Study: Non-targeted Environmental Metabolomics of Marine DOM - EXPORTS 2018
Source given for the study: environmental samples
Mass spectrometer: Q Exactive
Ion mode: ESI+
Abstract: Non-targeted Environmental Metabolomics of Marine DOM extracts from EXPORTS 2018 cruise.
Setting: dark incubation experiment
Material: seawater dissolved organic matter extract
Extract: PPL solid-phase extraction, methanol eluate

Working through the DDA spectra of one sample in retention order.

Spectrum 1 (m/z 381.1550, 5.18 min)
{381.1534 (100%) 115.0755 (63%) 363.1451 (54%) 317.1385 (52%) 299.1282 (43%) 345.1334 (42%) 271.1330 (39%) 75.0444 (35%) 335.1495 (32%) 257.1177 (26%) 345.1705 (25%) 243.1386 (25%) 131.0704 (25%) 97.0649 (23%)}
Composition C19H25O8+; not identified further. (p = 0.95).
Fragment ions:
  m/z 75.0444 C3H7O2+
  m/z 97.0649 C6H9O+
  m/z 115.0755 C6H11O2+
  m/z 131.0704 C6H11O3+
  m/z 243.1386 C16H19O2+
  m/z 257.1177 C16H17O3+
  m/z 271.1330 C17H19O3+
  m/z 299.1282 C18H19O4+
  m/z 317.1385 C18H21O5+
  m/z 335.1495 C18H23O6+
  m/z 345.1334 C19H21O6+
  m/z 363.1451 C19H23O7+
  m/z 381.1534 C19H25O8+ (precursor)

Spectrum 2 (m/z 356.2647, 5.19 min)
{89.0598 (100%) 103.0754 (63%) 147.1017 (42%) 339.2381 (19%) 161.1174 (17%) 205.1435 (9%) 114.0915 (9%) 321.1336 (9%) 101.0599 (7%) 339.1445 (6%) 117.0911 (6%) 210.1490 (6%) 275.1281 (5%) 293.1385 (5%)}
Likely formula C16H34O7 ([M+NH4]+, ion C16H38NO7+). Class: Organooxygen compounds. (p = 0.95).
Fragment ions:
  m/z 89.0598 C4H9O2+
  m/z 101.0599 C5H9O2+
  m/z 103.0754 C5H11O2+
  m/z 117.0911 C6H13O2+
  m/z 147.1017 C7H15O3+
  m/z 161.1174 C8H17O3+
  m/z 339.2381 C16H35O7+

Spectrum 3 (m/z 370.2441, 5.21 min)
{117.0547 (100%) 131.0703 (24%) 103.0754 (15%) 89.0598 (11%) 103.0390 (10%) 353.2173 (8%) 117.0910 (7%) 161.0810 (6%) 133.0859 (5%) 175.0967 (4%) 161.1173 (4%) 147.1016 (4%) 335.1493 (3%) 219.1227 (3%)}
Likely formula C16H32O8 ([M+NH4]+, ion C16H36NO8+). Class: Carboxylic acids and derivatives. (p = 0.97).
Fragment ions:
  m/z 89.0598 C4H9O2+
  m/z 103.0390 C4H7O3+
  m/z 103.0754 C5H11O2+
  m/z 117.0547 C5H9O3+
  m/z 117.0910 C6H13O2+
  m/z 131.0703 C6H11O3+
  m/z 133.0859 C6H13O3+
  m/z 161.0810 C7H13O4+
  m/z 175.0967 C8H15O4+
  m/z 353.2173 C16H33O8+

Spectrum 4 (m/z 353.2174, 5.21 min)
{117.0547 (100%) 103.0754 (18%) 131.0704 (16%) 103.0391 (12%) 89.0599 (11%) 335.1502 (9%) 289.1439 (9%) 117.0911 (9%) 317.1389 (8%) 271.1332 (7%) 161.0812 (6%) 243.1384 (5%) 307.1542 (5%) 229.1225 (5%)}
Likely formula C16H32O8 ([M+H]+, ion C16H33O8+). (p = 0.97).
Fragment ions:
  m/z 89.0599 C4H9O2+
  m/z 103.0391 C4H7O3+
  m/z 103.0754 C5H11O2+
  m/z 117.0547 C5H9O3+
  m/z 117.0911 C6H13O2+
  m/z 131.0704 C6H11O3+
  m/z 161.0812 C7H13O4+

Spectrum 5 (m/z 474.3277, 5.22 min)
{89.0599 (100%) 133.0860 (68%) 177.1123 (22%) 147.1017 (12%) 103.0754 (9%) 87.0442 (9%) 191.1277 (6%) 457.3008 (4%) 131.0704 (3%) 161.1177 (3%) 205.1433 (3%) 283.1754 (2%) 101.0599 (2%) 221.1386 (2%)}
Likely formula C21H44O10 ([M+NH4]+, ion C21H48NO10+). Class: Organooxygen compounds. (p = 0.96).
Fragment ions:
  m/z 87.0442 C4H7O2+
  m/z 89.0599 C4H9O2+
  m/z 103.0754 C5H11O2+
  m/z 133.0860 C6H13O3+
  m/z 147.1017 C7H15O3+
  m/z 177.1123 C8H17O4+
  m/z 191.1277 C9H19O4+
Candidates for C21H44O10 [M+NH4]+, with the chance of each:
  CCOCCOCCOCCOCCOCCOCCOCCOCCOCCOC 0.12
  something else 0.88

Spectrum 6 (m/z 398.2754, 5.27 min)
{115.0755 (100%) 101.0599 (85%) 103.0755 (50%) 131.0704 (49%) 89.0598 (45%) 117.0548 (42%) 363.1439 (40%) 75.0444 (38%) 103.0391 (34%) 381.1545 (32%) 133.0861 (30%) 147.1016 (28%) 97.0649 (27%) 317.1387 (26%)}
Likely formula C18H36O8 ([M+NH4]+, ion C18H40NO8+). (p = 0.94).
Fragment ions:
  m/z 75.0444 C3H7O2+
  m/z 89.0598 C4H9O2+
  m/z 97.0649 C6H9O+
  m/z 101.0599 C5H9O2+
  m/z 103.0391 C4H7O3+
  m/z 103.0755 C5H11O2+
  m/z 115.0755 C6H11O2+
  m/z 117.0548 C5H9O3+
  m/z 131.0704 C6H11O3+
  m/z 133.0861 C6H13O3+
  m/z 147.1016 C7H15O3+

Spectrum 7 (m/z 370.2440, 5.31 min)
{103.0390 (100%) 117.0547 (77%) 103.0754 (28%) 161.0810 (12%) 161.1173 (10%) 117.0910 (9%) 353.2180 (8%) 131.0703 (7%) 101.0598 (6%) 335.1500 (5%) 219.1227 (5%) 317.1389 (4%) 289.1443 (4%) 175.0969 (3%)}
Likely formula C16H32O8 ([M+NH4]+, ion C16H36NO8+). Class: Carboxylic acids and derivatives. (p = 0.97).
Fragment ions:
  m/z 101.0598 C5H9O2+
  m/z 103.0390 C4H7O3+
  m/z 103.0754 C5H11O2+
  m/z 117.0547 C5H9O3+
  m/z 117.0910 C6H13O2+
  m/z 131.0703 C6H11O3+
  m/z 161.0810 C7H13O4+
  m/z 161.1173 C8H17O3+
  m/z 353.2180 C16H33O8+

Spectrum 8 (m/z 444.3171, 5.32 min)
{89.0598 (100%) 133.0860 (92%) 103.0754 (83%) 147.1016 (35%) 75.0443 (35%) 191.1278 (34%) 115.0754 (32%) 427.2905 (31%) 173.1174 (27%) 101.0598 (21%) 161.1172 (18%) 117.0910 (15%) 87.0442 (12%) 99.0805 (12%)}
Likely formula C20H42O9 ([M+NH4]+, ion C20H46NO9+). Class: Organooxygen compounds. (p = 0.90).
Fragment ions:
  m/z 75.0443 C3H7O2+
  m/z 87.0442 C4H7O2+
  m/z 89.0598 C4H9O2+
  m/z 99.0805 C6H11O+
  m/z 101.0598 C5H9O2+
  m/z 103.0754 C5H11O2+
  m/z 115.0754 C6H11O2+
  m/z 117.0910 C6H13O2+
  m/z 133.0860 C6H13O3+
  m/z 147.1016 C7H15O3+
  m/z 161.1172 C8H17O3+
  m/z 173.1174 C9H17O3+
  m/z 191.1278 C9H19O4+
  m/z 427.2905 C20H43O9+

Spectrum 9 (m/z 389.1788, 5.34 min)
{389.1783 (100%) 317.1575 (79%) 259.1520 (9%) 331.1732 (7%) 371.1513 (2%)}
Likely formula C16H30O9 ([M+Na]+, ion C16H30NaO9+). Class: Carboxylic acids and derivatives. (p = 0.95).
Fragment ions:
  m/z 259.1520 C11H24NaO5+
  m/z 317.1575 C13H26NaO7+
  m/z 331.1732 C14H28NaO7+
  m/z 389.1783 C16H30NaO9+ (precursor)
Candidates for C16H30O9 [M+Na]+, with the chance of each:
  C=COCCOCCOCCOCCOCCOCCOCC(=O)O 0.15
  something else 0.85

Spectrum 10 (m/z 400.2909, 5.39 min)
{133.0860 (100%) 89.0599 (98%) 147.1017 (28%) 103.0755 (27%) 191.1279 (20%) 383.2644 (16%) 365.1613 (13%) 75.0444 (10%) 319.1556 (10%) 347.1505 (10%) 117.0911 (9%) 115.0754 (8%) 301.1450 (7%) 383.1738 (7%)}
Likely formula C18H38O8 ([M+NH4]+, ion C18H42NO8+). (p = 0.94).
Fragment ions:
  m/z 75.0444 C3H7O2+
  m/z 89.0599 C4H9O2+
  m/z 103.0755 C5H11O2+
  m/z 115.0754 C6H11O2+
  m/z 117.0911 C6H13O2+
  m/z 133.0860 C6H13O3+
  m/z 147.1017 C7H15O3+
  m/z 191.1279 C9H19O4+
  m/z 383.2644 C18H39O8+

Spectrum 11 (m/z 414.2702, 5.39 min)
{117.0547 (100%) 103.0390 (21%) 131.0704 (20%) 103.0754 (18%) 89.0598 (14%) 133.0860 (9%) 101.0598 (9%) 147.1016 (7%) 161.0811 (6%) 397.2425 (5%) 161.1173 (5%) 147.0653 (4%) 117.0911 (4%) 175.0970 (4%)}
Likely formula C18H36O9 ([M+NH4]+, ion C18H40NO9+). (p = 0.96).
Fragment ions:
  m/z 89.0598 C4H9O2+
  m/z 101.0598 C5H9O2+
  m/z 103.0390 C4H7O3+
  m/z 103.0754 C5H11O2+
  m/z 117.0547 C5H9O3+
  m/z 131.0704 C6H11O3+
  m/z 133.0860 C6H13O3+
  m/z 147.0653 C6H11O4+
  m/z 147.1016 C7H15O3+
  m/z 161.0811 C7H13O4+
  m/z 161.1173 C8H17O3+
  m/z 397.2425 C18H37O9+
Candidates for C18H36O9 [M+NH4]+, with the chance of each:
  COC(=O)COCCOCCOCCOCCOCCOCCOC(C)C 0.19
  CCOCCOCCOCCOCCOCCOCCOCCC(=O)OC 0.08
  something else 0.73

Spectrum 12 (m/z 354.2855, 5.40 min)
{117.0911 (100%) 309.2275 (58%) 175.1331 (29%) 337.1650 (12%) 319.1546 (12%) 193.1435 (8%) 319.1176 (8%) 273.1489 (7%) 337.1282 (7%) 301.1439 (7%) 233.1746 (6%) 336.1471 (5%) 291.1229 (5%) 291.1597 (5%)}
Likely formula C17H36O6 ([M+NH4]+, ion C17H40NO6+). Class: Organooxygen compounds. (p = 0.93).
Fragment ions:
  m/z 117.0911 C6H13O2+
  m/z 175.1331 C9H19O3+
  m/z 193.1435 C9H21O4+
  m/z 309.2275 C15H33O6+
Candidates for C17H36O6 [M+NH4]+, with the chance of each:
  CCOCC(C)OCC(C)OCC(C)OCC(C)OCC(C)O 0.43
  CCOC(C)COC(C)COC(C)COC(C)COC(C)CO 0.11
  CCOCCCOCCCOCCCOCCCOCCCO (in silico) 0.03
  something else 0.43

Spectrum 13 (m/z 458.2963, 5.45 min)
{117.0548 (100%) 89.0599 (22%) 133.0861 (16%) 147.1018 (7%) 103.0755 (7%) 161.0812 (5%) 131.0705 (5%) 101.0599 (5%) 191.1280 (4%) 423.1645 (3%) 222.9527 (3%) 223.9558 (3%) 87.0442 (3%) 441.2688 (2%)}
Likely formula C20H40O10 ([M+NH4]+, ion C20H44NO10+). Class: Carboxylic acids and derivatives. (p = 0.98).
Fragment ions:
  m/z 89.0599 C4H9O2+
  m/z 101.0599 C5H9O2+
  m/z 103.0755 C5H11O2+
  m/z 117.0548 C5H9O3+
  m/z 131.0705 C6H11O3+
  m/z 133.0861 C6H13O3+
  m/z 147.1018 C7H15O3+
  m/z 161.0812 C7H13O4+
  m/z 191.1280 C9H19O4+
Candidates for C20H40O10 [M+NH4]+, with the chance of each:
  COC(=O)COCCOCCOCCOCCOCCOCCOCCOC(C)C 0.14
  CCOC(=O)CCOCCOCCOCCOCCOCCOCCOCCOC 0.04
  CCOCCOCCOCCOCCOCCOCCOCCOCCC(=O)OC 0.03
  something else 0.79

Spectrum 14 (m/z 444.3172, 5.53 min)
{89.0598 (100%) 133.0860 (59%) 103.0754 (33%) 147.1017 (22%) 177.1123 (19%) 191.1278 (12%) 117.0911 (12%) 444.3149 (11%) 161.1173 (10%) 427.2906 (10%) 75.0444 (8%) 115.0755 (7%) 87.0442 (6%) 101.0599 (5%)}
Likely formula C20H42O9 ([M+NH4]+, ion C20H46NO9+). Class: Organooxygen compounds. (p = 0.91).
Fragment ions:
  m/z 75.0444 C3H7O2+
  m/z 87.0442 C4H7O2+
  m/z 89.0598 C4H9O2+
  m/z 101.0599 C5H9O2+
  m/z 103.0754 C5H11O2+
  m/z 115.0755 C6H11O2+
  m/z 117.0911 C6H13O2+
  m/z 133.0860 C6H13O3+
  m/z 147.1017 C7H15O3+
  m/z 161.1173 C8H17O3+
  m/z 177.1123 C8H17O4+
  m/z 191.1278 C9H19O4+
  m/z 427.2906 C20H43O9+
  m/z 444.3149 C20H46NO9+ (precursor)

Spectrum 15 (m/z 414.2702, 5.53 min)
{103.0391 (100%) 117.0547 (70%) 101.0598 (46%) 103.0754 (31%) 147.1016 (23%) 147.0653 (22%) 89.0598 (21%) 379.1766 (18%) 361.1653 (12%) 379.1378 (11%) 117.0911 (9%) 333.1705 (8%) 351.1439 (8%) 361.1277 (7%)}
Likely formula C18H36O9 ([M+NH4]+, ion C18H40NO9+). (p = 0.96).
Fragment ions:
  m/z 89.0598 C4H9O2+
  m/z 101.0598 C5H9O2+
  m/z 103.0391 C4H7O3+
  m/z 103.0754 C5H11O2+
  m/z 117.0547 C5H9O3+
  m/z 117.0911 C6H13O2+
  m/z 147.0653 C6H11O4+
  m/z 147.1016 C7H15O3+
Candidates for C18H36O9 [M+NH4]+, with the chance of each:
  CCOCCOCCOCCOCCOCCOCCOCCC(=O)OC 0.10
  CC(C)(C)OC(=O)COCCOCCOCCOCCOCCOCCO 0.04
  CCOC(=O)CCOCCOCCOCCOCCOCCOCCOC 0.03
  something else 0.83

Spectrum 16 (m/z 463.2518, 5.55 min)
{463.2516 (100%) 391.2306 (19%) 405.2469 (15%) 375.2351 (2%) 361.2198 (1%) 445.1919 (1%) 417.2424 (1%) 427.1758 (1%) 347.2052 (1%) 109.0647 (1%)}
Likely formula C20H40O10 ([M+Na]+, ion C20H40NaO10+). Class: Carboxylic acids and derivatives. (p = 0.97).
Fragment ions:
  m/z 361.2198 C16H34NaO7+
  m/z 375.2351 C17H36NaO7+
  m/z 391.2306 C17H36NaO8+
  m/z 405.2469 C18H38NaO8+
  m/z 463.2516 C20H40NaO10+ (precursor)
Candidates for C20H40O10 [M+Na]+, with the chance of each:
  CCCCOCCOCCOCCOCCOCCOCCOCCOCC(=O)O 0.24
  CCCOCCOCCOCCOCCOCCOCCOCCOCCC(=O)O 0.04
  something else 0.72

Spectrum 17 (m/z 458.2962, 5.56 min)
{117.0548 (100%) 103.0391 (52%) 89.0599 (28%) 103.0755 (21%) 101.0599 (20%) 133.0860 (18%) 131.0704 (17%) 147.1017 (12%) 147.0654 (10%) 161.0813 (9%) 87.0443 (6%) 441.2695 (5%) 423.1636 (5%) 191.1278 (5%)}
Likely formula C20H40O10 ([M+NH4]+, ion C20H44NO10+). Class: Carboxylic acids and derivatives. (p = 0.99).
Fragment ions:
  m/z 87.0443 C4H7O2+
  m/z 89.0599 C4H9O2+
  m/z 101.0599 C5H9O2+
  m/z 103.0391 C4H7O3+
  m/z 103.0755 C5H11O2+
  m/z 117.0548 C5H9O3+
  m/z 131.0704 C6H11O3+
  m/z 133.0860 C6H13O3+
  m/z 147.0654 C6H11O4+
  m/z 147.1017 C7H15O3+
  m/z 161.0813 C7H13O4+
  m/z 191.1278 C9H19O4+
  m/z 441.2695 C20H41O10+
Candidates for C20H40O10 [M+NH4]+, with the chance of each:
  COC(=O)COCCOCCOCCOCCOCCOCCOCCOC(C)C 0.14
  CCOC(=O)CCOCCOCCOCCOCCOCCOCCOCCOC 0.04
  CCOCCOCCOCCOCCOCCOCCOCCOCCC(=O)OC 0.03
  something else 0.79

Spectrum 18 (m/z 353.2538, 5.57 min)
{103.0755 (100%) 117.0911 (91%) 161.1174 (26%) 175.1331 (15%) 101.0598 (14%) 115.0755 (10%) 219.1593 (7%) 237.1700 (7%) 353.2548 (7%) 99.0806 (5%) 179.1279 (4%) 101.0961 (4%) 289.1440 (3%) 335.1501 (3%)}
Likely formula C17H36O7 ([M+H]+, ion C17H37O7+). Class: Organooxygen compounds. (p = 0.98).
Fragment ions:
  m/z 99.0806 C6H11O+
  m/z 101.0598 C5H9O2+
  m/z 101.0961 C6H13O+
  m/z 103.0755 C5H11O2+
  m/z 115.0755 C6H11O2+
  m/z 117.0911 C6H13O2+
  m/z 161.1174 C8H17O3+
  m/z 175.1331 C9H19O3+
  m/z 179.1279 C8H19O4+
  m/z 219.1593 C11H23O4+
  m/z 237.1700 C11H25O5+
  m/z 353.2548 C17H37O7+ (precursor)
Candidates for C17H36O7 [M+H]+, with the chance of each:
  CC(O)COC(C)COC(C)COC(C)COC(C)COCCO (in silico) 0.06
  CC(CO)OCC(C)OCC(C)OCC(C)OCC(C)OCCO (in silico) 0.06
  something else 0.88

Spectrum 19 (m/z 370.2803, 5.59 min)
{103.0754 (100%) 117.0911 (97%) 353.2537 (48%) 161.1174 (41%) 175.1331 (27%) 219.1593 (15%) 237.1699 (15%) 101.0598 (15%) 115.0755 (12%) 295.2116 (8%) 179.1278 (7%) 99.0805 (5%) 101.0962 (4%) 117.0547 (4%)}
Likely formula C17H36O7 ([M+NH4]+, ion C17H40NO7+). Class: Organooxygen compounds. (p = 0.98).
Fragment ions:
  m/z 99.0805 C6H11O+
  m/z 101.0598 C5H9O2+
  m/z 101.0962 C6H13O+
  m/z 103.0754 C5H11O2+
  m/z 115.0755 C6H11O2+
  m/z 117.0911 C6H13O2+
  m/z 161.1174 C8H17O3+
  m/z 175.1331 C9H19O3+
  m/z 179.1278 C8H19O4+
  m/z 237.1699 C11H25O5+
  m/z 295.2116 C14H31O6+
  m/z 353.2537 C17H37O7+
Candidates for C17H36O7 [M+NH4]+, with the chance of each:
  CC(O)COC(C)COC(C)COC(C)COC(C)COCCO (in silico) 0.07
  OCCCOCCCOCCCOCCCOCCOCCCO (in silico) 0.03
  something else 0.90

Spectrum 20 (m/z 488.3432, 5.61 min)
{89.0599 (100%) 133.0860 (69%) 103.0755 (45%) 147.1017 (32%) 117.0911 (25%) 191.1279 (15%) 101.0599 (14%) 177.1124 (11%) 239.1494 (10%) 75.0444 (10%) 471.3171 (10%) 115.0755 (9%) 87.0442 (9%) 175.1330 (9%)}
Likely formula C22H46O10 ([M+NH4]+, ion C22H50NO10+). (p = 0.97).
Fragment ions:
  m/z 75.0444 C3H7O2+
  m/z 87.0442 C4H7O2+
  m/z 89.0599 C4H9O2+
  m/z 101.0599 C5H9O2+
  m/z 103.0755 C5H11O2+
  m/z 115.0755 C6H11O2+
  m/z 117.0911 C6H13O2+
  m/z 133.0860 C6H13O3+
  m/z 147.1017 C7H15O3+
  m/z 175.1330 C9H19O3+
  m/z 177.1124 C8H17O4+
  m/z 191.1279 C9H19O4+
  m/z 239.1494 C10H23O6+
  m/z 471.3171 C22H47O10+

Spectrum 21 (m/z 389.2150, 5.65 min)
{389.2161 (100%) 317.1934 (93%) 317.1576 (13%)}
Likely formula C17H34O8 ([M+Na]+, ion C17H34NaO8+). Class: Carboxylic acids and derivatives. Another ion of the same compound would help confirm this. (p = 0.92).
Fragment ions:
  m/z 317.1576 C13H26NaO7+
  m/z 317.1934 C14H30NaO6+
  m/z 389.2161 C17H34NaO8+ (precursor)

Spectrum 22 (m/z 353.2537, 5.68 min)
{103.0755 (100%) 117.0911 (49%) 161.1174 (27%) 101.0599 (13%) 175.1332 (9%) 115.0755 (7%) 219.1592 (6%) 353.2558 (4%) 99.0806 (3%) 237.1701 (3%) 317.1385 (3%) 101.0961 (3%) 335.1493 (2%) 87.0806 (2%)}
Likely formula C17H36O7 ([M+H]+, ion C17H37O7+). Class: Organooxygen compounds. (p = 0.98).
Fragment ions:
  m/z 101.0599 C5H9O2+
  m/z 103.0755 C5H11O2+
  m/z 115.0755 C6H11O2+
  m/z 117.0911 C6H13O2+
  m/z 161.1174 C8H17O3+
  m/z 175.1332 C9H19O3+
  m/z 219.1592 C11H23O4+
  m/z 353.2558 C17H37O7+ (precursor)
Candidates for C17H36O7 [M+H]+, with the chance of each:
  CC(O)COC(C)COC(C)COC(C)COC(C)COCCO (in silico) 0.06
  CC(CO)OCC(C)OCC(C)OCC(C)OCC(C)OCCO (in silico) 0.06
  something else 0.88

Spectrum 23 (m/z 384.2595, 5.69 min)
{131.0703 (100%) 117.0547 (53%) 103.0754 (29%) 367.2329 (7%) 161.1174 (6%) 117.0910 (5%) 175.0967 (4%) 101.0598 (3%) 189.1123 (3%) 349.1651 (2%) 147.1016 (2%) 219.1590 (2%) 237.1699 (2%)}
Likely formula C17H34O8 ([M+NH4]+, ion C17H38NO8+). (p = 0.98).
Fragment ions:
  m/z 103.0754 C5H11O2+
  m/z 117.0547 C5H9O3+
  m/z 117.0910 C6H13O2+
  m/z 131.0703 C6H11O3+
  m/z 161.1174 C8H17O3+
  m/z 175.0967 C8H15O4+
  m/z 367.2329 C17H35O8+

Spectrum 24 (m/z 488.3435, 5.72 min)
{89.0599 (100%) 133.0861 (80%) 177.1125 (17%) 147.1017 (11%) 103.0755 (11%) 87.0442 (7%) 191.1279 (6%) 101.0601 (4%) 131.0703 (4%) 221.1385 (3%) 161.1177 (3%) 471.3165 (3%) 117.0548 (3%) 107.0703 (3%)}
Likely formula C22H46O10 ([M+NH4]+, ion C22H50NO10+). Class: Organooxygen compounds. (p = 0.97).
Fragment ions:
  m/z 87.0442 C4H7O2+
  m/z 89.0599 C4H9O2+
  m/z 103.0755 C5H11O2+
  m/z 133.0861 C6H13O3+
  m/z 147.1017 C7H15O3+
  m/z 177.1125 C8H17O4+
  m/z 191.1279 C9H19O4+

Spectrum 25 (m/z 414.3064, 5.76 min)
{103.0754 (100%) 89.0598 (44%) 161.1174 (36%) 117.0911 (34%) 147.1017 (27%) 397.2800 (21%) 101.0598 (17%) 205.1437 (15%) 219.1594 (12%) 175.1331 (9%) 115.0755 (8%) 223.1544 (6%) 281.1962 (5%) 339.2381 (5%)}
Likely formula C19H40O8 ([M+NH4]+, ion C19H44NO8+). Class: Organooxygen compounds. (p = 0.93).
Fragment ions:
  m/z 89.0598 C4H9O2+
  m/z 101.0598 C5H9O2+
  m/z 103.0754 C5H11O2+
  m/z 115.0755 C6H11O2+
  m/z 117.0911 C6H13O2+
  m/z 147.1017 C7H15O3+
  m/z 161.1174 C8H17O3+
  m/z 175.1331 C9H19O3+
  m/z 205.1437 C10H21O4+
  m/z 219.1594 C11H23O4+
  m/z 223.1544 C10H23O5+
  m/z 281.1962 C13H29O6+
  m/z 339.2381 C16H35O7+
  m/z 397.2800 C19H41O8+

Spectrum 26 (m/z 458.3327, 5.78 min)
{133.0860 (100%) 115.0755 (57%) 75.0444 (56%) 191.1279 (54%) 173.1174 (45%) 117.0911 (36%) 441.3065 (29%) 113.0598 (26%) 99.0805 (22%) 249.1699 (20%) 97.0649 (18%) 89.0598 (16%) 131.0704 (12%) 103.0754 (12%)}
Likely formula C21H44O9 ([M+NH4]+, ion C21H48NO9+). Class: Organooxygen compounds. (p = 0.98).
Fragment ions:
  m/z 75.0444 C3H7O2+
  m/z 89.0598 C4H9O2+
  m/z 97.0649 C6H9O+
  m/z 99.0805 C6H11O+
  m/z 103.0754 C5H11O2+
  m/z 113.0598 C6H9O2+
  m/z 115.0755 C6H11O2+
  m/z 117.0911 C6H13O2+
  m/z 131.0704 C6H11O3+
  m/z 133.0860 C6H13O3+
  m/z 173.1174 C9H17O3+
  m/z 191.1279 C9H19O4+
  m/z 249.1699 C12H25O5+
  m/z 441.3065 C21H45O9+

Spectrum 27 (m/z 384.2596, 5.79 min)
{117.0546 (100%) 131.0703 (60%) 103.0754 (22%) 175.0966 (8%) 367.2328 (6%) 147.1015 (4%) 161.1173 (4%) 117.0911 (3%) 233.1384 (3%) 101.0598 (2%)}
Likely formula C17H34O8 ([M+NH4]+, ion C17H38NO8+). (p = 0.99).
Fragment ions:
  m/z 103.0754 C5H11O2+
  m/z 117.0546 C5H9O3+
  m/z 131.0703 C6H11O3+
  m/z 147.1015 C7H15O3+
  m/z 175.0966 C8H15O4+
  m/z 367.2328 C17H35O8+

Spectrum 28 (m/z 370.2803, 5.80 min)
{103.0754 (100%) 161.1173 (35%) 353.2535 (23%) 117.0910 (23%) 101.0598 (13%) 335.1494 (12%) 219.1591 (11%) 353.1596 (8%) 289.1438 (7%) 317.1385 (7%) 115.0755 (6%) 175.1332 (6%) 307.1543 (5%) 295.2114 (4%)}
Likely formula C17H36O7 ([M+NH4]+, ion C17H40NO7+). (p = 0.95).
Fragment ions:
  m/z 101.0598 C5H9O2+
  m/z 103.0754 C5H11O2+
  m/z 115.0755 C6H11O2+
  m/z 117.0910 C6H13O2+
  m/z 161.1173 C8H17O3+
  m/z 175.1332 C9H19O3+
  m/z 295.2114 C14H31O6+
  m/z 353.2535 C17H37O7+
Candidates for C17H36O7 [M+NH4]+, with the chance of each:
  CC(O)COC(C)COC(C)COC(C)COC(C)COCCO (in silico) 0.07
  OCCCOCCCOCCCOCCCOCCOCCCO (in silico) 0.03
  something else 0.90

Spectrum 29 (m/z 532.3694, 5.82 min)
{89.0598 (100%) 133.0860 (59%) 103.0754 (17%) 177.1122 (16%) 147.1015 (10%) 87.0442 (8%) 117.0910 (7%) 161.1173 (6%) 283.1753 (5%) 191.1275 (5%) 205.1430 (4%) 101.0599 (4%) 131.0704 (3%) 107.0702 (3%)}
Likely formula C24H50O11 ([M+NH4]+, ion C24H54NO11+). (p = 0.93).
Fragment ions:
  m/z 87.0442 C4H7O2+
  m/z 89.0598 C4H9O2+
  m/z 103.0754 C5H11O2+
  m/z 117.0910 C6H13O2+
  m/z 133.0860 C6H13O3+
  m/z 147.1015 C7H15O3+
  m/z 161.1173 C8H17O3+
  m/z 177.1122 C8H17O4+
  m/z 191.1275 C9H19O4+
  m/z 283.1753 C12H27O7+
Candidates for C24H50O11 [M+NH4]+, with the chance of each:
  CC(CO)OCC(C)OCC(C)OCC(C)OCCOCCOCCOCCOCCOCCO (in silico) 0.08
  CCCCOCCOCCOCCOCCOCCOCCOCCOCCOCCOCCO 0.08
  CCC(C)OCCOCCOCCOCCOCCOCCOCCOCCOCCOCCO 0.04
  something else 0.80

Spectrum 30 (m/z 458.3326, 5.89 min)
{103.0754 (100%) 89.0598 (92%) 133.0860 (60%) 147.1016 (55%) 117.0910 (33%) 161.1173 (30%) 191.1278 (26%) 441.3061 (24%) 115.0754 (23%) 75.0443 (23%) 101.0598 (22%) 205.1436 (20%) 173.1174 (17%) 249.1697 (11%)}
Likely formula C21H44O9 ([M+NH4]+, ion C21H48NO9+). Class: Organooxygen compounds. (p = 0.92).
Fragment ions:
  m/z 75.0443 C3H7O2+
  m/z 89.0598 C4H9O2+
  m/z 101.0598 C5H9O2+
  m/z 103.0754 C5H11O2+
  m/z 115.0754 C6H11O2+
  m/z 117.0910 C6H13O2+
  m/z 133.0860 C6H13O3+
  m/z 147.1016 C7H15O3+
  m/z 161.1173 C8H17O3+
  m/z 173.1174 C9H17O3+
  m/z 191.1278 C9H19O4+
  m/z 205.1436 C10H21O4+
  m/z 249.1697 C12H25O5+
  m/z 441.3061 C21H45O9+

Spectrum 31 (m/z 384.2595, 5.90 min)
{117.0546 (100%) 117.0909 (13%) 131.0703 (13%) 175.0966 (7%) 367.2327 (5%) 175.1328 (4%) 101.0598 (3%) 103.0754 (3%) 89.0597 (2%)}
Likely formula C17H34O8 ([M+NH4]+, ion C17H38NO8+). (p = 0.98).
Fragment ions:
  m/z 117.0546 C5H9O3+
  m/z 117.0909 C6H13O2+
  m/z 131.0703 C6H11O3+
  m/z 175.0966 C8H15O4+
  m/z 175.1328 C9H19O3+
  m/z 367.2327 C17H35O8+

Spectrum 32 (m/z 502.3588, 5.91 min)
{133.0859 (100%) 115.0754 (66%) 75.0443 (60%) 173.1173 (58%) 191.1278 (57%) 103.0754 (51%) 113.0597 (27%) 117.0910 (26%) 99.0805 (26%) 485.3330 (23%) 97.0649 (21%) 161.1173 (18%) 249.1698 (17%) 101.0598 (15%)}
Likely formula C23H48O10 ([M+NH4]+, ion C23H52NO10+). (p = 0.98).
Fragment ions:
  m/z 75.0443 C3H7O2+
  m/z 97.0649 C6H9O+
  m/z 99.0805 C6H11O+
  m/z 101.0598 C5H9O2+
  m/z 103.0754 C5H11O2+
  m/z 113.0597 C6H9O2+
  m/z 115.0754 C6H11O2+
  m/z 117.0910 C6H13O2+
  m/z 133.0859 C6H13O3+
  m/z 161.1173 C8H17O3+
  m/z 173.1173 C9H17O3+
  m/z 191.1278 C9H19O4+
  m/z 249.1698 C12H25O5+
  m/z 485.3330 C23H49O10+

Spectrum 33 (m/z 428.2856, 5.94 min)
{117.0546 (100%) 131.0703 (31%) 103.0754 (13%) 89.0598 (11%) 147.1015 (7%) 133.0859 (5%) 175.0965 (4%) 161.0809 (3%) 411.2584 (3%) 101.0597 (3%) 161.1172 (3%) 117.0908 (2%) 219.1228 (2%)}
Likely formula C19H38O9 ([M+NH4]+, ion C19H42NO9+). Class: Carboxylic acids and derivatives. (p = 0.96).
Fragment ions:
  m/z 89.0598 C4H9O2+
  m/z 103.0754 C5H11O2+
  m/z 117.0546 C5H9O3+
  m/z 131.0703 C6H11O3+
  m/z 133.0859 C6H13O3+
  m/z 147.1015 C7H15O3+
  m/z 175.0965 C8H15O4+
